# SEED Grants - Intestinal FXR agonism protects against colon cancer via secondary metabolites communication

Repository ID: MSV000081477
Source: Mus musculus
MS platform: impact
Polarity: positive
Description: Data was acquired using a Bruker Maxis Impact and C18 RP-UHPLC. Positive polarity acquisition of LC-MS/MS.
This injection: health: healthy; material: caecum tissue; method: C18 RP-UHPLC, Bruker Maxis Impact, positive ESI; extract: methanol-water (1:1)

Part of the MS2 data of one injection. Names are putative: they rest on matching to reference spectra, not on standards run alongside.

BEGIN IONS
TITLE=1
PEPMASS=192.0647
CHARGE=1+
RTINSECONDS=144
91.052 33
104.048 90 C7H6N+
107.047 36
128.048 801 C9H6N+
129.050 100
132.045 278
133.046 38
135.043 78
146.059 999 C9H8NO+
147.063 75
END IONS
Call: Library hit: (2-oxo-2,3-dihydro-1H-indol-3-yl)acetic acid; C10H9NO3; [M+H]+; O=C(O)CC1C(O)=Nc2ccccc21. Compound class: Indoles and derivatives.

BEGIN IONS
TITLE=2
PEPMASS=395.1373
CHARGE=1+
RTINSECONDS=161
99.046 212
108.045 151 C6H6NO+
117.055 197 C5H9O3+
124.086 284 C6H10N3+
156.010 596 C6H6NO2S+
186.033 398
192.102 157 C11H14NO2+
204.043 999
272.060 238
395.138 917 precursor
END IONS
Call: Likely formula C17H22N4O5S ([M+H]+, ion C17H23N4O5S+). Likely class: Benzene and substituted derivatives. Confidence 0.91.
Chance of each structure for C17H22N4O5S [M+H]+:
- Cc1cc(C)nc(NS(=O)(=O)c2ccc(NC3CC(O)C(CO)O3)cc2)n1 (in silico) 0.17
- something else 0.83

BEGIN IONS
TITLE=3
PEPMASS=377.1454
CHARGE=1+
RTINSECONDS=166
172.087 205 C10H10N3+
190.096 24
198.064 25
200.081 34 C11H10N3O+
216.077 128
243.088 999 C12H11N4O2+
244.089 133
359.128 26
377.145 349 precursor
END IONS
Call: Formula C17H20N4O6, ion [M+H]+. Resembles Riboflavin (Cc1cc2nc3c(O)nc(=O)nc-3n(CC(O)C(O)C(O)CO)c2cc1C) but not peak for peak; possibly an isomer. Class: Pteridines and derivatives.

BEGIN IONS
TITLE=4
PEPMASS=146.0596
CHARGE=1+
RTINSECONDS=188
89.039 134 C7H5+
90.041 35
91.054 999 C7H7+
92.058 36
116.052 75
117.057 743 C8H7N+•
117.101 32
118.063 669
119.064 37
144.045 34
END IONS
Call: Ion formula C9H8NO+; adduct and structure open. Confidence 1.00.

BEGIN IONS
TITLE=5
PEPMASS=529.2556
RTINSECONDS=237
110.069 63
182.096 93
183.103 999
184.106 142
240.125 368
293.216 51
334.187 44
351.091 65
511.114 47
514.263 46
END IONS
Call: Unassigned.

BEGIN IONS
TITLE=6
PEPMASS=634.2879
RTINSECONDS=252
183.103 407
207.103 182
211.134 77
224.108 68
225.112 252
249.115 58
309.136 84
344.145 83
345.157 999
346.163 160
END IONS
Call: Unassigned.

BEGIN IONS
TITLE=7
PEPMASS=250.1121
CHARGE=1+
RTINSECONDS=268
107.036 78
134.047 445 C5H4N5+
158.076 44
165.022 235 C6H5N4S+
169.087 63
182.049 999 C6H8N5S+
183.104 188
184.106 63
197.113 74
231.120 43
END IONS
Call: Likely formula C11H15N5S ([M+H]+, ion C11H16N5S+). Confidence 0.93.
Chance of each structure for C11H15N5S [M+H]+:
- N-(3-methylbut-2-enyl)-2-methylsulfanyl-7H-purin-6-amine, CSc1nc(NCC=C(C)C)c2[nH]cnc2n1 0.16
- something else 0.84

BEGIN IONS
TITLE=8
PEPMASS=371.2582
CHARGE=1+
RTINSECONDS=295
119.085 736 C9H11+
133.101 711 C10H13+
147.116 474 C11H15+
159.117 489 C12H15+
183.116 419 C14H15+
211.149 828 C16H19+
229.158 999 C16H21O+
243.174 552 C17H23O+
353.248 600 C24H33O2+
371.257 710 precursor
END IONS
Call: Ion formula C24H35O3+; adduct and structure open. Likely class: Steroids and steroid derivatives. Confidence 1.00.

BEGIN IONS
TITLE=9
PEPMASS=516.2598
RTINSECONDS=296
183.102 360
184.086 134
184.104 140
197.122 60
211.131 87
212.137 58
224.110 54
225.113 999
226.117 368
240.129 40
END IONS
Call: Not annotated.

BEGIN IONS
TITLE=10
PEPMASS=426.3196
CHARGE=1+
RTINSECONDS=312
145.102 63 C11H13+
147.116 60 C11H15+
199.147 50 C15H19+
213.163 87 C16H21+
227.178 65 C17H23+
245.152 74
337.252 65 C24H33O+
355.262 999 C24H35O2+
356.265 276
373.274 100 C24H37O3+
END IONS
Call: [M+NH4]+ of C24H40O5: cholic acid, CC(CCC(=O)O)C1CCC2C3C(O)CC4CC(O)CCC4(C)C3CC(O)C12C, or an isomer much like it. Likely class: Steroids and steroid derivatives. Confidence 0.97.
Chance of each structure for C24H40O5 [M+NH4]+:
- cholic acid, CC(CCC(=O)O)C1CCC2C3C(O)CC4CC(O)CCC4(C)C3CC(O)C12C 0.45
- Muricholic acid, CC(CCC(=O)O)C1CCC2C3C(O)C(O)C4CC(O)CCC4(C)C3CCC12C 0.10
- CC(CCC(=O)O)C1C(O)CC2C3C(O)CC4CCCCC4(C)C3CC(O)C21C 0.07
- CC(CCC(=O)O)C1CC(O)C2C3CCC4CC(O)CCC4(C)C3C(O)CC12C 0.05
- 1,3,12-Trihydroxycholan-24-oic acid, CC(CCC(=O)O)C1CCC2C3CCC4CC(O)CC(O)C4(C)C3CC(O)C12C 0.04
- something else 0.29

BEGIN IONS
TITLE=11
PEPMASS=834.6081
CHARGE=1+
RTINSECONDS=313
129.105 40
136.074 45
355.263 999 C24H35O2+
356.267 211
357.268 43
373.274 778 C24H37O3+
374.278 168
391.281 85
426.320 228 C24H44NO5+
431.280 52
END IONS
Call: Ion formula C48H84NO10+; adduct and structure open. Likely class: Steroids and steroid derivatives. Confidence 0.97.

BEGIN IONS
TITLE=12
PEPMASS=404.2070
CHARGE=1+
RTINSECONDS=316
91.053 60 C7H7+
93.069 176 C7H9+
105.070 999 C8H9+
106.073 78
111.043 95 C6H7O2+
119.049 44 C8H7O+
121.064 702 C8H9O+
122.066 57
129.054 79 C6H9O3+
147.064 54 C6H11O4+
END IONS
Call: Likely formula C22H26O6 ([M+NH4]+, ion C22H30NO6+). Confidence 0.95.
Chance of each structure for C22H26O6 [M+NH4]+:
- Cc1ccc(C2OC3COC(c4ccc(C)cc4)OC3C(C(O)CO)O2)cc1 0.47
- Cc1ccc(C2OCC(C(O)C(O)C3COC(c4ccc(C)cc4)O3)O2)cc1 0.09
- Cc1ccccc1C1OC2COC(c3ccccc3C)OC2C(C(O)CO)O1 0.04
- Cc1ccc(C2OCC(C3OC(c4ccc(C)cc4)OC3C(O)CO)O2)cc1 0.03
- something else 0.37

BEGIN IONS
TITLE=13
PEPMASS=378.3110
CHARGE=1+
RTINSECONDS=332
95.060 112 C5H7N2+
122.079 39
252.266 34
305.295 999 C20H37N2+
306.297 217
317.297 33
332.306 521 C21H38N3+
333.300 56
334.320 162 C21H40N3+
378.312 363 precursor
END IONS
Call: Likely formula C22H39N3O2 ([M+H]+, ion C22H40N3O2+). Likely class: Carboxylic acids and derivatives. Confidence 0.95.
Chance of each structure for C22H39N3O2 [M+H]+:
- CCCCCCCCCCCCCCCC1NC(C(=O)O)Cc2[nH]cnc21 (in silico) 0.19
- something else 0.81

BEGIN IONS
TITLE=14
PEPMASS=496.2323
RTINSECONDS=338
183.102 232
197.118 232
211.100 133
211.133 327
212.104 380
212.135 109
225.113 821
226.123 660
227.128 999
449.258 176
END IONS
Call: Unassigned.

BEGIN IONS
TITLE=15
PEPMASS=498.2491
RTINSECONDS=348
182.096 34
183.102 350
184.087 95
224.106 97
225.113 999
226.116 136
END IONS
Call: No confident match or formula.

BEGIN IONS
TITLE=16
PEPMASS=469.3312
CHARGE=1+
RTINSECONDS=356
123.116 428 C9H15+
159.117 483 C12H15+
173.130 400
175.147 659 C13H19+
183.103 409
185.132 476 C14H17+
187.150 473
197.117 999 C11H17O3+
199.147 432 C15H19+
219.138 386 C14H19O2+
END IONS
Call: Ion formula C30H45O4+; adduct and structure open. Confidence 0.97.

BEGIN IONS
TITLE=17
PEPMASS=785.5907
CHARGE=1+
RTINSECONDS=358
195.136 38
337.253 30
339.268 86 C24H35O+
355.263 114 C24H35O2+
356.267 46
357.279 999 C24H37O2+
358.282 259
359.285 45
373.274 72 C24H37O3+
375.288 30
END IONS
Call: Ion formula C48H81O8+; adduct and structure open. Likely class: Steroids and steroid derivatives. Confidence 1.00.
Chance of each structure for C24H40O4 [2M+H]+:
- Deoxycholic acid, CC(CCC(=O)O)C1CCC2C3CCC4CC(O)CCC4(C)C3CC(O)C12C 0.30
- ChenoDeoxyCholic acid, CC(CCC(=O)O)C1CCC2C3C(O)CC4CC(O)CCC4(C)C3CCC12C 0.13
- Hyodeoxycholic acid, CC(CCC(=O)O)C1CCC2C3CC(O)C4CC(O)CCC4(C)C3CCC12C 0.05
- CC(CCC(=O)O)C1CCC2C3CCC4CC(O)CCC4(C)C3C(O)CC12C 0.04
- 1beta,3alpha-Dihydroxy-5beta-cholan-24-oic Acid, CC(CCC(=O)O)C1CCC2C3CCC4CC(O)CC(O)C4(C)C3CCC12C 0.03
- something else 0.45

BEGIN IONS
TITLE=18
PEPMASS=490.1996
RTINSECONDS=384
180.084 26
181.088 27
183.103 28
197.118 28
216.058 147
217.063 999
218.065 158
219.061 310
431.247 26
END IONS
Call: Unknown.

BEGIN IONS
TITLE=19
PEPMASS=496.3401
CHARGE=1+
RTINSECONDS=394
104.106 261 C5H14NO+
137.103 91
147.116 107 C11H15+
184.073 999 C5H15NO4P+
197.112 91
211.133 125 C12H19O3+
313.276 106 C22H35N+•
350.204 96
479.320 173
496.340 853 precursor
END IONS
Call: lysophosphatidylcholine; LPC 16:0; C24H50NO7P; [M+H]+.

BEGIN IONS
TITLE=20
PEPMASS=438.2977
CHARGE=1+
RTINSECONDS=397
155.010 56 C3H8O5P+
266.284 999 C18H36N+
267.287 168
284.294 212 C18H38NO+
285.297 41
364.261 57 C18H39NO4P+
420.286 46 C21H43NO5P+
438.297 61 precursor
END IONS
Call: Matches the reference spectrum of LPE O-16:1: C21H44NO6P, ion [M+H]+. Compound class: ether lysophosphatidylethanolamine.
